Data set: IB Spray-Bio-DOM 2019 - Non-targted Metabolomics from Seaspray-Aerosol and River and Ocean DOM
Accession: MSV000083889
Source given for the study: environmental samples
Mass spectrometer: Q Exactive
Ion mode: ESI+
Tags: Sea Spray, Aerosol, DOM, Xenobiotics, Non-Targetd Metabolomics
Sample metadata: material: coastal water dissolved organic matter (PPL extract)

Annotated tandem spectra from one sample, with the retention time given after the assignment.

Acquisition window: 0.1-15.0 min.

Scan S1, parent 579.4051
(81.0702) 695 C6H9+
(91.0544) 644 C7H7+
(93.0701) 773 C7H9+
(95.0858) 743 C7H11+
(105.0701) 674 C8H9+
(119.0858) 713 C9H11+
(121.1015) 598 C9H13+
(133.1015) 661 C10H13+
(305.2121) 779 C19H29O3+
(579.4060) 999 C37H55O5+ precursor
Scan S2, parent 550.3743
(95.0857) 278 C7H11+
(110.0966) 316 C7H12N+
(136.0760) 460 C8H10NO+
(147.1168) 162 C11H15+
(154.0865) 156 C8H12NO2+
(298.3475) 161 C20H44N+
(326.1966) 156 C17H28NO5+
(514.3532) 366 C31H48NO5+
(532.3638) 999 C31H50NO6+
(550.3748) 949 C31H52NO7+ precursor
Scan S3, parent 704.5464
(91.0576) 461
(223.0639) 168 C14H9NO2+•
(285.0094) 219
(299.0614) 237
(301.0600) 157
(355.0705) 264
(357.0685) 309
(359.0289) 198
(361.0269) 235
(704.5488) 999 C42H74NO7+ precursor
Scan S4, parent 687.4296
(85.0286) 30 C4H5O2+
(95.0859) 32 C7H11+
(109.1014) 35 C8H13+
(209.1158) 22 C8H13N6O+
(285.2431) 31 C17H33O3+
(355.0715) 24 C21H11N2O4+
(356.0710) 34
(459.2205) 122 C18H31N6O8+
(469.2779) 179
(687.4299) 999 C32H59N6O10+ precursor
Scan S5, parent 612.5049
(83.0859) 152 C6H11+
(97.1015) 213 C7H13+
(101.0963) 191 C6H13O+
(104.1072) 242
(113.1328) 330 C8H17+
(117.0913) 999 C6H13O2+
(171.1747) 200 C11H23O+
(175.1335) 197 C9H19O3+
(229.2167) 199 C14H29O2+
(233.1741) 108
Scan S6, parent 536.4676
(81.0702) 131 C6H9+
(94.0652) 99 C6H8N+
(95.0857) 146 C7H11+
(238.2168) 133 C15H28NO+
(262.2534) 999 C18H32N+
(280.2643) 141 C18H34NO+
(454.4416) 151 C32H56N+
(470.4367) 162 C32H56NO+
(482.4368) 200 C33H56NO+
(500.4458) 173 C33H58NO2+

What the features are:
S1 (579.4051): Ion C37H55O5+; neutral C37H54O5, RDBE 11; structure open. tR 11.3 min.
S2 (550.3743): Best ion formula, uncertain: C31H52NO7+. tR 11.0 min.
S3 (704.5464): Lipid: DGTS 32:4 (C42H73NO7, [M+H]+). tR 12.0 min.
S4 (687.4296): Formula only (level 4): C32H58N6O10, [M+H]+. tR 11.1 min.
S5 (612.5049): Composition C32H70NO9+; not identified further. Likely class: Organooxygen compounds. (p = 0.94). tR 11.6 min.
S6 (536.4676): Lipid Cer 33:3;O3 (C33H61NO4, [M+H]+); chains and positions are not fixed. (p = 0.91). tR 12.9 min.
